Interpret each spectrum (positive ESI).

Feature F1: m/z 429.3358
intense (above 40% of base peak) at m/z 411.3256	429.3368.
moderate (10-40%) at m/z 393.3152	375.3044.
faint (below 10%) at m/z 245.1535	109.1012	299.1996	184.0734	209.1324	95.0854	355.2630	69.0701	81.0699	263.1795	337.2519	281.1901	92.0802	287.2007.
The ion is C28H45O3+. tR 863 s.

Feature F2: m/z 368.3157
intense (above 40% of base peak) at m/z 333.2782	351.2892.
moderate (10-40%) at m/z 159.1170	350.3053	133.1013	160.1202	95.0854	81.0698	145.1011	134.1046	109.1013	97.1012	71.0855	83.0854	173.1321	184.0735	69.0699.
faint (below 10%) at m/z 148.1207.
The ion is C22H42NO3+. tR 864 s.

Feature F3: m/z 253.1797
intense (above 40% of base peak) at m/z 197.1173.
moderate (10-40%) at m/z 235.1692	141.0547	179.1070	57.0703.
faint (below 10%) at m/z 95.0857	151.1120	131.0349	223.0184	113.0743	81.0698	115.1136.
Likely formula C15H24O3 ([M+H]+, ion C15H25O3+). tR 864 s.

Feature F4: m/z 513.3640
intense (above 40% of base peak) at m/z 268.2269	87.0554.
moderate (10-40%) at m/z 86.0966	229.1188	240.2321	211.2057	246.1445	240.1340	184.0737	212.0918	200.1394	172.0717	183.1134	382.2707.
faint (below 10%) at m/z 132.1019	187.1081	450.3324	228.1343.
Likely formula C26H48N4O6 ([M+H]+, ion C26H49N4O6+). Class: Carboxylic acids and derivatives. tR 870 s.

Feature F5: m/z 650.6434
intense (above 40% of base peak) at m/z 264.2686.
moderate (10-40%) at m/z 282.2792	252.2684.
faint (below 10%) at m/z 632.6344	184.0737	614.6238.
Fragments: 632.6344 C42H82NO2+, 282.2792 C18H36NO+, 264.2686 C18H34N+, 252.2684 C17H34N+. Cer 18:1;O2/24:0, C42H83NO3, [M+H]+; ceramide by its class-specific fragments. Double-bond positions are not determined. tR 870 s.

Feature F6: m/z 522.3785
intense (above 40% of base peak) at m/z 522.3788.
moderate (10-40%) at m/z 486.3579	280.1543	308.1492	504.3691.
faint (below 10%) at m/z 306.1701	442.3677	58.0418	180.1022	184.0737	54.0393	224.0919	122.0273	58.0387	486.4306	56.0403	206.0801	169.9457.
Fragment formulas: 486.3579 C30H48NO4+, 308.1492 C16H22NO5+, 280.1543 C15H22NO4+. Ion formula probably C30H52NO6+. tR 870 s.
Ranked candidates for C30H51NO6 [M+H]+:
0.13 CC(CCC(=O)OCCN1CCOCC1)C1CCC2C3C(O)CC4CC(O)CCC4(C)C3CC(O)C12C
0.04 CC(C)C12C(O)CC3C(C(O)CC4CC(O)CCC43C)C1CCC2CCC(=O)OCCN1CCOCC1
0.04 CCC1CC(C)CC(C)=CC=CC(OC)C(C(C)C(O)C(C)N)OC(=O)C(OC)=CC(C)=CC(C)C1O
0.03 CC(CCC(=O)NCC(=O)OC(C)(C)C)C1CCC2C3C(O)CC4CC(O)CCC4(C)C3CC(O)C12C
0.76 something else

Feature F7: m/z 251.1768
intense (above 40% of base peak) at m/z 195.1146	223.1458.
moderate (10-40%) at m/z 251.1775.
Main product ions: 223.1458 C10H24O3P+, 195.1146 C8H20O3P+. Likely formula C12H27O3P ([M+H]+, ion C12H28O3P+). Class: Organic phosphonic acids and derivatives. tR 872 s.
Ranked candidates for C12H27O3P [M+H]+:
0.48 1-diethoxyphosphoryloctane, CCCCCCCCP(=O)(OCC)OCC
0.52 something else

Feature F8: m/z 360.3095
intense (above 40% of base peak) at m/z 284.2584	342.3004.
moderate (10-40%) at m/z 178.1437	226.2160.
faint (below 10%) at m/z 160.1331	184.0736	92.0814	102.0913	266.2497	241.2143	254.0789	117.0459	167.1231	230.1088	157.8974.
Likely formula C20H41NO4 ([M+H]+, ion C20H42NO4+). Class: Fatty Acyls. tR 877 s.

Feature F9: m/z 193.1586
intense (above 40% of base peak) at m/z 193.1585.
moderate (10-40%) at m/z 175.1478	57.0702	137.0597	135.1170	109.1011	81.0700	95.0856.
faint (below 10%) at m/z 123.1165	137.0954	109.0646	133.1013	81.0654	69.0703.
Main product ions: 175.1478 C13H19+, 135.1170 C10H15+, 109.1011 C8H13+, 95.0856 C7H11+, 81.0700 C6H9+, 57.0702 C4H9+. Likely formula C13H20O ([M+H]+, ion C13H21O+). Class: Prenol lipids. tR 883 s.
Ranked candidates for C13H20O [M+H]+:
0.40 pseudoionone, CC(=O)C=CC=C(C)CCC=C(C)C
0.11 beta-ionone, CC(=O)C=CC1=C(C)CCCC1(C)C
0.04 2-methyl-3-(2,6,6-trimethylcyclohex-2-en-1-yl)prop-2-enal, CC(C=O)=CC1C(C)=CCCC1(C)C
0.45 something else

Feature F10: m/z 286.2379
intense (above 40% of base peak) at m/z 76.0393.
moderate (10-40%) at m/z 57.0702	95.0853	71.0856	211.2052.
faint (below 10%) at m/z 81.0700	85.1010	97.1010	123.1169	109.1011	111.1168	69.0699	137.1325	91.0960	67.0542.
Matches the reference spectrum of Gly-C14:0. Formula C16H31NO3, ion [M+H]+, structure CCCCCCCCCCCCCC(=O)NCC(=O)O. Chain, branch and double-bond positions are not determined. (Carboxylic acids and derivatives). tR 884 s.

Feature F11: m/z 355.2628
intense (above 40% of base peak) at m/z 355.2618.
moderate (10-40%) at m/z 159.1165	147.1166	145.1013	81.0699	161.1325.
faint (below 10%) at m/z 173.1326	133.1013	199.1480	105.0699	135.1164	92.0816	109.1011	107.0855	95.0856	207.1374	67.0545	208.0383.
The ion is C24H35O2+. Class: Steroids and steroid derivatives. tR 885 s.
Ranked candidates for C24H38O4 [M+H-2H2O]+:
0.07 Apocholic acid, CC(CCC(=O)O)C1CCC2=C3CCC4CC(O)CCC4(C)C3CC(O)C21C
0.04 3a,7k-chenodeoxy-cholic-acid, CC(CCC(=O)O)C1CCC2C3C(=O)CC4CC(O)CCC4(C)C3CCC12C
0.89 something else

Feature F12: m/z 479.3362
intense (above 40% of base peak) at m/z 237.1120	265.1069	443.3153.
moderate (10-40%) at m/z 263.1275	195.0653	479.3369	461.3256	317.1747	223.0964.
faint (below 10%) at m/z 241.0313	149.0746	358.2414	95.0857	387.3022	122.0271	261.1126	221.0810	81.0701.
The ion is C28H47O6+. tR 885 s.

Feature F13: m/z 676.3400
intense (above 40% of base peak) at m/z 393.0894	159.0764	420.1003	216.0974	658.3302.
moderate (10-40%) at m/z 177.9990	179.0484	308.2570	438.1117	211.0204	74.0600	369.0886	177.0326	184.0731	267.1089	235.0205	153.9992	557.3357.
Formula only (level 4): C36H43F2N7O4, [M+H]+. tR 886 s.

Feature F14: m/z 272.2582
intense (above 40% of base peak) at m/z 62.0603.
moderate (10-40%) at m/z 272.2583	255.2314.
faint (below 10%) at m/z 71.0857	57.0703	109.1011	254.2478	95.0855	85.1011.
NAE 14:0, C16H33NO2, [M+H]+; N-acylethanolamine by its class-specific fragments. tR 891 s.

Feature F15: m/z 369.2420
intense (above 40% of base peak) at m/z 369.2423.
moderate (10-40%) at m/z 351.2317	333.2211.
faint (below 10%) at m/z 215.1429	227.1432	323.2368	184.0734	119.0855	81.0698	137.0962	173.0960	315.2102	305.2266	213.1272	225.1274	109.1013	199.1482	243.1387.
Fragment formulas: 351.2317 C24H31O2+, 333.2211 C24H29O+, 323.2368 C23H31O+, 227.1432 C16H19O+, 215.1429 C15H19O+, 119.0855 C9H11+. The ion is C24H33O3+. tR 892 s.
Ranked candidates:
0.08 CC12CCC(O)CC1=CC(=O)C1C2CCC2(C)C(C3=CCCC3)C(=O)CC12 as [M+H]+
0.08 12alpha-hydroxy-3-oxochola-4,6-dien-24-oate, CC(CCC(=O)O)C1CCC2C3C=CC4=CC(=O)CCC4(C)C3CC(O)C12C as [M+H-H2O]+
0.04 CC1C2C3C=CC4=CC(=O)CCC4(C)C3CCC2(C)C2(CCC(=O)O2)C1C as [M+H]+
0.04 CCC1CC2=C(CCC(=O)C2)C2CCC3(C)C(C4CC4C34CCC(=O)O4)C12 as [M+H]+
0.76 something else

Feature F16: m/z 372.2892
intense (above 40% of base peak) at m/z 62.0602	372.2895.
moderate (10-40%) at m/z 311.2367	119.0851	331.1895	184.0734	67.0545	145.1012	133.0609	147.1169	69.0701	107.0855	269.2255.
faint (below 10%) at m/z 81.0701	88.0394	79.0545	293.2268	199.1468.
[M+H]+ of NAE 22:6, C24H37NO2 (rule-based lipid annotation). tR 894 s.

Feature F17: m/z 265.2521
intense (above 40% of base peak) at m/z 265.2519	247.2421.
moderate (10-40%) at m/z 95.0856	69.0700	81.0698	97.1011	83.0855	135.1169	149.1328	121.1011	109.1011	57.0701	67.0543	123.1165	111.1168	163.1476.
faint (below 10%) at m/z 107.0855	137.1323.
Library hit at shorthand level: FA 18:1 | C18H34O2 | [M+H-H2O]+. Class: fatty acid. tR 895 s.

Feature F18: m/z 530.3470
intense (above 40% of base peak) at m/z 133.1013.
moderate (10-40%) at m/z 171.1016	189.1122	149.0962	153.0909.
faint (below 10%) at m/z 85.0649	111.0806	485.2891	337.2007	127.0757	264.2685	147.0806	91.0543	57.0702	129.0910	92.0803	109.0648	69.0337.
Main product ions: 189.1122 C9H17O4+, 171.1016 C9H15O3+, 133.1013 C10H13+. The ion is C31H48NO6+. Class: Benzene and substituted derivatives. tR 896 s.

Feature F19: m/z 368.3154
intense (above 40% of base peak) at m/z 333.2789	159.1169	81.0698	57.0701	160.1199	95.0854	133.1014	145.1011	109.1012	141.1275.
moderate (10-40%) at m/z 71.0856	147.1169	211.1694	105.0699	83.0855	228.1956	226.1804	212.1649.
Ion formula probably C22H42NO3+. tR 898 s.

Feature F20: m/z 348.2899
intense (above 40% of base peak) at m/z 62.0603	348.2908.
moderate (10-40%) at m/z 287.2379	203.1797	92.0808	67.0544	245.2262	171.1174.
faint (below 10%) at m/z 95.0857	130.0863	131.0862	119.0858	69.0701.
Assigned ions: 287.2379 C20H31O+, 203.1797 C15H23+, 62.0603 C2H8NO+. Lipid: NAE 20:4 (C22H37NO2, [M+H]+). tR 903 s.

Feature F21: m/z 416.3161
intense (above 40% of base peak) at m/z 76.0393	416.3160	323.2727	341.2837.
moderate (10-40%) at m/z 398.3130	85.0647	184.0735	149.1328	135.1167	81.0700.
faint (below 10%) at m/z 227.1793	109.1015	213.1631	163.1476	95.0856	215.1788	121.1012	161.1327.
Assigned ions: 341.2837 C24H37O+, 323.2727 C24H35+, 76.0393 C2H6NO2+. The ion is C26H42NO3+. Class: Steroids and steroid derivatives. tR 904 s.

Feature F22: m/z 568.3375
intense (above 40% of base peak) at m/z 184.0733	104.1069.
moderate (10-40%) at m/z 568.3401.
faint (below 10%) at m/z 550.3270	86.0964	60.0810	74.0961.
Fragments are those of a lysophosphatidylcholine. Mass fits LPC 22:6, C30H50NO7P, as [M+H]+. tR 905 s.

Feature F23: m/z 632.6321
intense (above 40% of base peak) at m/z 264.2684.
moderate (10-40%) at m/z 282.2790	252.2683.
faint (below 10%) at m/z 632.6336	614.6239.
ceramide; Cer 18:1;O2/24:0; C42H83NO3; [M+H-H2O]+. tR 906 s.

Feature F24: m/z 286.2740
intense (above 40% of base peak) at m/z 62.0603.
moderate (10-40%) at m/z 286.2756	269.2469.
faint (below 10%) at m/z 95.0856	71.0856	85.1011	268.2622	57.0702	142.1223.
[M+H]+, C17H35NO2, C(CCCCC)CCCCCCCCC(=O)NCCO, Pentadecanoyl Ethanolamide [level 2] Chain isomers are possible. Class: Organonitrogen compounds. tR 912 s.

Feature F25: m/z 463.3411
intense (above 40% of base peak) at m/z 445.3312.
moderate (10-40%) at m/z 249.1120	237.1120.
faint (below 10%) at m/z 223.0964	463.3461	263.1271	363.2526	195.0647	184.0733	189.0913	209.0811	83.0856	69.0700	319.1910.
The ion is C28H47O5+. tR 917 s.

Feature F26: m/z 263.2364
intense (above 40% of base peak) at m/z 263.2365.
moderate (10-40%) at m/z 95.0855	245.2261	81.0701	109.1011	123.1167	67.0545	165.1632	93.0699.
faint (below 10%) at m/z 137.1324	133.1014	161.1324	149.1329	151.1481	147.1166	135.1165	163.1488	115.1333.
The ion is C18H31O+. Class: Fatty Acyls. tR 919 s.

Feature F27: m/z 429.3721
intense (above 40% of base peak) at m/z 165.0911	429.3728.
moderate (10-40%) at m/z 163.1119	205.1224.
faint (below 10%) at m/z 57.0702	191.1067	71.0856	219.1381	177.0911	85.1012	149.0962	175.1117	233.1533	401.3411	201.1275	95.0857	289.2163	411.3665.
The ion is C29H49O2+. Class: Prenol lipids. tR 923 s.

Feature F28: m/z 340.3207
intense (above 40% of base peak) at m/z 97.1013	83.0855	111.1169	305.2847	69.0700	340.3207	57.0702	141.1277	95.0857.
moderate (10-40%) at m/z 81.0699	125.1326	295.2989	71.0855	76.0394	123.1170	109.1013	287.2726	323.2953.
Level 3: related to FA 22:1 amide, with +O -CH2 (+1.9793 Da). Ion C21H42NO2+, neutral C21H41NO2. The scaffold is a hypothesis. tR 928 s.

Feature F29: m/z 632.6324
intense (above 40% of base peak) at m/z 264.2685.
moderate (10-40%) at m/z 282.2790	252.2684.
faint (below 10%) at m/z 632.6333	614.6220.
Fragments are those of a ceramide. Mass fits Cer 18:1;O2/24:0, C42H83NO3, as [M+H-H2O]+. Double-bond positions are not determined. tR 928 s.

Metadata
Organism or sample type: Homo sapiens
Run details: material: meconium; method: LC-MS/MS positive, data-dependent MS2 setting IE1
Study: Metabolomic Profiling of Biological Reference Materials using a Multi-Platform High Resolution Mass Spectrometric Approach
